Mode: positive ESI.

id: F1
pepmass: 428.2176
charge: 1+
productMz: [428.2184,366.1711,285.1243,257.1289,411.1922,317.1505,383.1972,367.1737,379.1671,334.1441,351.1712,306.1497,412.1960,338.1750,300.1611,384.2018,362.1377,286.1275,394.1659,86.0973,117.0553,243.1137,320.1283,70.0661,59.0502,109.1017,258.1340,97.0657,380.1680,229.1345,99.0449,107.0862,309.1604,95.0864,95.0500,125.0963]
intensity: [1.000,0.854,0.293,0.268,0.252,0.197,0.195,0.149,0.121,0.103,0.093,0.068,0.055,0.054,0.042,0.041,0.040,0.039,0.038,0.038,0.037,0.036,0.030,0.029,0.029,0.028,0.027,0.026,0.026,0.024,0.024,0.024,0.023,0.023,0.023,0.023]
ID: Ion formula C23H30N3O5+; adduct and structure open. Estimated probability 1.00. RT = 6.0 min

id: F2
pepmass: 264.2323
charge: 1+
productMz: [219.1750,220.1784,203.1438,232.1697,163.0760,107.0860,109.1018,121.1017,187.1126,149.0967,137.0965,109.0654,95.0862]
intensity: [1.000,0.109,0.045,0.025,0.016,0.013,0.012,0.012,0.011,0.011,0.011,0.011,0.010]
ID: Ion formula C17H30NO+; adduct and structure open. Class: Benzene and substituted derivatives. Estimated probability 1.00. RT = 7.6 min

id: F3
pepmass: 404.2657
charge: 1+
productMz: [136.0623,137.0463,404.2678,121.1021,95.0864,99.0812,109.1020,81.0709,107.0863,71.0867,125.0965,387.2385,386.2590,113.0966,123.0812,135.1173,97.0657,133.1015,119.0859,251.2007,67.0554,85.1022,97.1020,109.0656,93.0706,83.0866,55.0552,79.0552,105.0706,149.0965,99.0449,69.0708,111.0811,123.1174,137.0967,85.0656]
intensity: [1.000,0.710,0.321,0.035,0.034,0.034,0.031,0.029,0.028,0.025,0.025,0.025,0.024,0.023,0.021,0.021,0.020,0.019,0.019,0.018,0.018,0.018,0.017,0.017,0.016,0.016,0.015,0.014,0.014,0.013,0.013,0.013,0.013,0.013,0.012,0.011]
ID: Main product ions: 137.0463 C5H5N4O+, 136.0623 C5H6N5+. C21H34N5O3+; most likely C21H33N5O3 as [M+H]+. No structure assigned. Class: Imidazopyrimidines. Estimated probability 0.96. RT = 7.7 min.
Ranked candidates for C21H33N5O3 [M+H]+: O=C(O)CCCCCCCCCCCCCCC(=O)Nc1ncnc2nc[nH]c12 (in silico), p=20%; none of these, p=80%

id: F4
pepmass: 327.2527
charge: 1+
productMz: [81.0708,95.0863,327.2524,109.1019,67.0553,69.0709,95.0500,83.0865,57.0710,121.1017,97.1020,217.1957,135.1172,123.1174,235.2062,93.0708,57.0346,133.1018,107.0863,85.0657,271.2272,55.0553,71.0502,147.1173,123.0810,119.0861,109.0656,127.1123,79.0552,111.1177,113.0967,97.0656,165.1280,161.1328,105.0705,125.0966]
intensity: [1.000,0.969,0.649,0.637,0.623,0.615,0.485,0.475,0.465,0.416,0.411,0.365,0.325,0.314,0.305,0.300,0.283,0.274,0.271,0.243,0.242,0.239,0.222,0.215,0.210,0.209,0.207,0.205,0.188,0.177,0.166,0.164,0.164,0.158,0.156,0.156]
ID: Formula C19H34O4, ion [M+H]+. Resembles Avocadyne Acetate (CC(=O)OCC(O)CC(O)CCCCCCCCCCCC#C) but not peak for peak; possibly an isomer. The spectrum does not separate it from Nephromopsic acid. Belongs to Lipids and lipid-like molecules > Fatty Acyls. RT = 7.7 min

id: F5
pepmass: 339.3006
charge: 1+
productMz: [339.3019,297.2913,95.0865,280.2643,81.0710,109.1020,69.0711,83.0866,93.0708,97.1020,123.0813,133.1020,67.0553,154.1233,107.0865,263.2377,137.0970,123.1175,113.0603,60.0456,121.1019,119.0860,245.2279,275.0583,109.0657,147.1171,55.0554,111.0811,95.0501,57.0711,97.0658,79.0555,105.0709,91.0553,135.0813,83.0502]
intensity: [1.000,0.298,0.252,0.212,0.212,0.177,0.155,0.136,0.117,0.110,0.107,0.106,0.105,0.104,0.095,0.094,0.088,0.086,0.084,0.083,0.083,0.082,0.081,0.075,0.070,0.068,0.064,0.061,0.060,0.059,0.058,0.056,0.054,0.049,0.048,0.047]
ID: Fragment formulas: 297.2913 C18H37N2O+, 95.0865 C7H11+. Ion C20H39N2O2+; neutral C20H38N2O2, RDBE 3; structure open. RT = 8.0 min

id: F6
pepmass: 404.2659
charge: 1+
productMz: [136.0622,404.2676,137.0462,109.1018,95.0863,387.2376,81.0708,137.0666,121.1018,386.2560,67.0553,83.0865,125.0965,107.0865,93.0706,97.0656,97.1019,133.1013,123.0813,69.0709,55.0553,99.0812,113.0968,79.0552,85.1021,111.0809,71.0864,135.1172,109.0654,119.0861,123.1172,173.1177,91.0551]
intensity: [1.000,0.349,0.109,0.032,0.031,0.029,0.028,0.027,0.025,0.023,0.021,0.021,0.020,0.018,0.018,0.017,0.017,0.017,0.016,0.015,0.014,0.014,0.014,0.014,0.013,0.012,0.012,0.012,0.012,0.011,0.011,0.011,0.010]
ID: Assigned ions: 137.0462 C5H5N4O+, 136.0622 C5H6N5+. C21H34N5O3+; most likely C21H33N5O3 as [M+H]+. No structure assigned. Class: Imidazopyrimidines. Estimated probability 0.96. RT = 8.0 min.
Ranked candidates for C21H33N5O3 [M+H]+: O=C(O)CCCCCCCCCCCCCCC(=O)Nc1ncnc2nc[nH]c12 (in silico), p=20%; none of these, p=80%

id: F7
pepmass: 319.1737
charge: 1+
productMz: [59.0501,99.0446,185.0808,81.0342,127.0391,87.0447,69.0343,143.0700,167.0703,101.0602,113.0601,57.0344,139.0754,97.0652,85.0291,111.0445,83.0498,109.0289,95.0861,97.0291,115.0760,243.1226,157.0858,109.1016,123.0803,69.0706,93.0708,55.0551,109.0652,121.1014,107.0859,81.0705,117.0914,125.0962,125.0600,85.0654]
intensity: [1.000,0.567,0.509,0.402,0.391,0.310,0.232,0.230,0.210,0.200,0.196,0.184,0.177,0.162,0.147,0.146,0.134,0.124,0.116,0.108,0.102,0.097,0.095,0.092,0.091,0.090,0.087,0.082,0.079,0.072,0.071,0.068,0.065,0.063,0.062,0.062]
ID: Assigned ions: 99.0446 C5H7O2+, 81.0342 C5H5O+, 59.0501 C3H7O+. C15H27O7+; most likely C15H26O7 as [M+H]+. No structure assigned. Estimated probability 0.98. RT = 8.7 min

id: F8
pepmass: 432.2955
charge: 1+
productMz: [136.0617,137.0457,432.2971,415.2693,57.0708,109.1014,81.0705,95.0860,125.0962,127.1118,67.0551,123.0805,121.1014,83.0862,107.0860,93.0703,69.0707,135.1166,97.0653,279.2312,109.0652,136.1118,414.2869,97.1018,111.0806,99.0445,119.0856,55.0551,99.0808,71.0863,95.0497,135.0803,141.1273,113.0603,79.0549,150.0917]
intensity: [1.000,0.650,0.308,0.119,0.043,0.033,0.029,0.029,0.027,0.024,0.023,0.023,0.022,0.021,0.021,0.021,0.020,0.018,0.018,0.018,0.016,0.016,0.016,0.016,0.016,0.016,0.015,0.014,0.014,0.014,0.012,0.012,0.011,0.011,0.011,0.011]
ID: Peaks explained: 137.0457 C5H5N4O+, 136.0617 C5H6N5+, 57.0708 C4H9+. C23H38N5O3+; most likely C23H37N5O3 as [M+H]+. No structure assigned. Class: Imidazopyrimidines. Estimated probability 0.92. RT = 8.9 min.
Ranked candidates for C23H37N5O3 [M+H]+: O=C(O)CCCCCCCCCCCCCCCCC(=O)Nc1ncnc2nc[nH]c12 (in silico), p=13%; 9-(6-aminopurin-9-yl)-8-oxooctadecanoic acid, CCCCCCCCCC(C(=O)CCCCCCC(=O)O)n1cnc2c(N)ncnc21, p=5%; 10-(6-aminopurin-9-yl)-8-oxooctadecanoic acid, CCCCCCCCC(CC(=O)CCCCCCC(=O)O)n1cnc2c(N)ncnc21, p=3%; none of these, p=79%

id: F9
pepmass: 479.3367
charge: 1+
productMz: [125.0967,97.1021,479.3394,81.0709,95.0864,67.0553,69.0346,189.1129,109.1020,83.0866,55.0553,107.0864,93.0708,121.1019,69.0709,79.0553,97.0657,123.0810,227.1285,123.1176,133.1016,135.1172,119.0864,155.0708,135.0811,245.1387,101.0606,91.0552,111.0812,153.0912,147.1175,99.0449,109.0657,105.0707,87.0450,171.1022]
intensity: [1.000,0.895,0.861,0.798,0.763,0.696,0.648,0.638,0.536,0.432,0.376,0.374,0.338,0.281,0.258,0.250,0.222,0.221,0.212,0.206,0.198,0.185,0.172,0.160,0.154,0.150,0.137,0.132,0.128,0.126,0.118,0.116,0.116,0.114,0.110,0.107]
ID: Ion formula C28H47O6+; adduct and structure open. Estimated probability 0.96. RT = 9.0 min

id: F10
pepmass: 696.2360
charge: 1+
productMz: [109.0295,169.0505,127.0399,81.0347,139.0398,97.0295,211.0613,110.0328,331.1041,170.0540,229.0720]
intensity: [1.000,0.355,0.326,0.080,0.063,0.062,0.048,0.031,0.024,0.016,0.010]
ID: C28H42NO19+; most likely C28H38O19 as [M+NH4]+. No structure assigned. Estimated probability 0.87. RT = 9.1 min

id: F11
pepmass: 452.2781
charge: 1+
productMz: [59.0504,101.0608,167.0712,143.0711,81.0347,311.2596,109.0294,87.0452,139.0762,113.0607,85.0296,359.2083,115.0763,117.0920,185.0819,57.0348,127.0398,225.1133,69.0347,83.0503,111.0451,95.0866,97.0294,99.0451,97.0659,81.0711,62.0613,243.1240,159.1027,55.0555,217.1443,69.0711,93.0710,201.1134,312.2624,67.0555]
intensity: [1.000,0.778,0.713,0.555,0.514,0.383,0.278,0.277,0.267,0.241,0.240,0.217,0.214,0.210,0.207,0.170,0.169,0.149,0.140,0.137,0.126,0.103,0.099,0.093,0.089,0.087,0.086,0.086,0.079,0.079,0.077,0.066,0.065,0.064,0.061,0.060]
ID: [M+H]+ of LPE 16:1, C21H42NO7P (rule-based lipid annotation). RT = 9.1 min

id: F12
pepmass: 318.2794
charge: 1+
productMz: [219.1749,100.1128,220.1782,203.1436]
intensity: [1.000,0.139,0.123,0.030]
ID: Ion formula C21H36NO+; adduct and structure open. Estimated probability 1.00. RT = 9.1 min

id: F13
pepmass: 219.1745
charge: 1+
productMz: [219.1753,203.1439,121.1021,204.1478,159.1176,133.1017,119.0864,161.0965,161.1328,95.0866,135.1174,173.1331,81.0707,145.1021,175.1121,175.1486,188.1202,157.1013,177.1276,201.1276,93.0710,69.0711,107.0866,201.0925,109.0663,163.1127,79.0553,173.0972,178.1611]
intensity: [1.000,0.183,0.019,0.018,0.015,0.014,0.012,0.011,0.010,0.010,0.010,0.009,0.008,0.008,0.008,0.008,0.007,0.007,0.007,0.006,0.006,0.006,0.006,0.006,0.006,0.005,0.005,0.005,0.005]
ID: Ion formula C15H23O+; adduct and structure open. Estimated probability 1.00. RT = 9.2 min

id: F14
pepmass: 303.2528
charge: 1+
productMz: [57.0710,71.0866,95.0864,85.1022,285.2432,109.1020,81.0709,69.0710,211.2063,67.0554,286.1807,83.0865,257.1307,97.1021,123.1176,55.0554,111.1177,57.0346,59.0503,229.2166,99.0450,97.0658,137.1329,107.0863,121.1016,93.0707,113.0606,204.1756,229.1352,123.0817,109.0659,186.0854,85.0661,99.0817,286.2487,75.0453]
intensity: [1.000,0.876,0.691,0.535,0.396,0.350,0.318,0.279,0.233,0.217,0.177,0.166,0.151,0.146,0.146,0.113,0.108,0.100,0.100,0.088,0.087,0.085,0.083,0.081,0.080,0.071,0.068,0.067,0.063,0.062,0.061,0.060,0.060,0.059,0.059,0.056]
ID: Peaks explained: 95.0864 C7H11+, 85.1022 C6H13+, 71.0866 C5H11+, 57.0710 C4H9+. C17H34O4, seen as [M+H]+: MG 14:0. Compound class: monoacylglycerol. RT = 9.3 min

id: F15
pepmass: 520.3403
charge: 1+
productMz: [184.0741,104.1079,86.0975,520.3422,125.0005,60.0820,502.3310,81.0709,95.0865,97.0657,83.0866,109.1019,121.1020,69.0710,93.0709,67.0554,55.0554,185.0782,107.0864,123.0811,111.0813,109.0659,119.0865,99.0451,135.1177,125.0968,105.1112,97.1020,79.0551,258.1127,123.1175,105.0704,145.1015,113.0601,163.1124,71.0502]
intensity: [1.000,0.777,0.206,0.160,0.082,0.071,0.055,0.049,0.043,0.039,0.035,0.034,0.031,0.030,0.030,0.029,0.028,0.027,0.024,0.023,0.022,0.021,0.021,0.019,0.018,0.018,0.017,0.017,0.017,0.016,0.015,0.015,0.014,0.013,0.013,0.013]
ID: Fragments: 184.0741 C5H15NO4P+, 104.1079 C5H14NO+. Level 3: LPC 18:2 | C26H50NO7P | [M+H]+. RT = 9.3 min

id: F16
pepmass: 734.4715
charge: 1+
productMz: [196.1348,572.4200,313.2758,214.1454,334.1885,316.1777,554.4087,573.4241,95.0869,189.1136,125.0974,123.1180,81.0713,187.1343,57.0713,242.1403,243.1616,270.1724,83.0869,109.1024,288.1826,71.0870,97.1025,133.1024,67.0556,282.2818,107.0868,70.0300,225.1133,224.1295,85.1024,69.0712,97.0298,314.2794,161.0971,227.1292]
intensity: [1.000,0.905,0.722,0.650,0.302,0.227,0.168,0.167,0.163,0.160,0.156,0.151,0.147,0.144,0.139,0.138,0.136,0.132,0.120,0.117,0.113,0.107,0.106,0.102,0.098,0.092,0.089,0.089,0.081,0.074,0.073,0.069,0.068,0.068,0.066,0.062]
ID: Fragment formulas: 572.4200 C31H58NO8+, 196.1348 C11H18NO2+. C37H68NO13+; most likely C37H67NO13 as [M+H]+. No structure assigned. Estimated probability 0.90. RT = 9.4 min

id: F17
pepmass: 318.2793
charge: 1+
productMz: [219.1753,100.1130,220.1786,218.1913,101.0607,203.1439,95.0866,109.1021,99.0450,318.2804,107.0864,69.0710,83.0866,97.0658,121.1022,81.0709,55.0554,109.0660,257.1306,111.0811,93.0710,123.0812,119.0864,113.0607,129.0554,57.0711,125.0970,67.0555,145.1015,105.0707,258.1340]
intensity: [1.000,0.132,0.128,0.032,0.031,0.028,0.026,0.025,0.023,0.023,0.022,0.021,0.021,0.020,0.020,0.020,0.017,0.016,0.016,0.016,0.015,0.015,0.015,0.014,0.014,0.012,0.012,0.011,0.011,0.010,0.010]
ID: Ion formula C21H36NO+; adduct and structure open. Estimated probability 1.00. RT = 9.5 min

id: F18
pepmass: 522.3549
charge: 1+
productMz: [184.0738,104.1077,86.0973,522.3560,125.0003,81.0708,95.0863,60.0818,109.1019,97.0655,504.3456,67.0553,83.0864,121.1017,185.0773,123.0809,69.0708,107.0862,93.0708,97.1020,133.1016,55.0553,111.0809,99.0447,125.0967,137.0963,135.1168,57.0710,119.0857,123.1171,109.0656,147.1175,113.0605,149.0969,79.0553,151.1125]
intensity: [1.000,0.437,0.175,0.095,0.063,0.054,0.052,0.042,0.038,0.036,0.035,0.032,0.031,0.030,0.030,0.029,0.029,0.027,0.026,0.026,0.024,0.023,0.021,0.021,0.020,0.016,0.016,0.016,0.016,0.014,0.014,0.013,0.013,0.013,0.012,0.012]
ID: Assigned ions: 184.0738 C5H15NO4P+, 104.1077 C5H14NO+, 86.0973 C5H12N+. Lipid: LPC 18:1 (C26H52NO7P, [M+H]+). RT = 9.6 min

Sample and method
Source given for the study: environmental samples
Method: laboratory 12
Material: algae extract
Extract: PPL solid-phase extraction
Project: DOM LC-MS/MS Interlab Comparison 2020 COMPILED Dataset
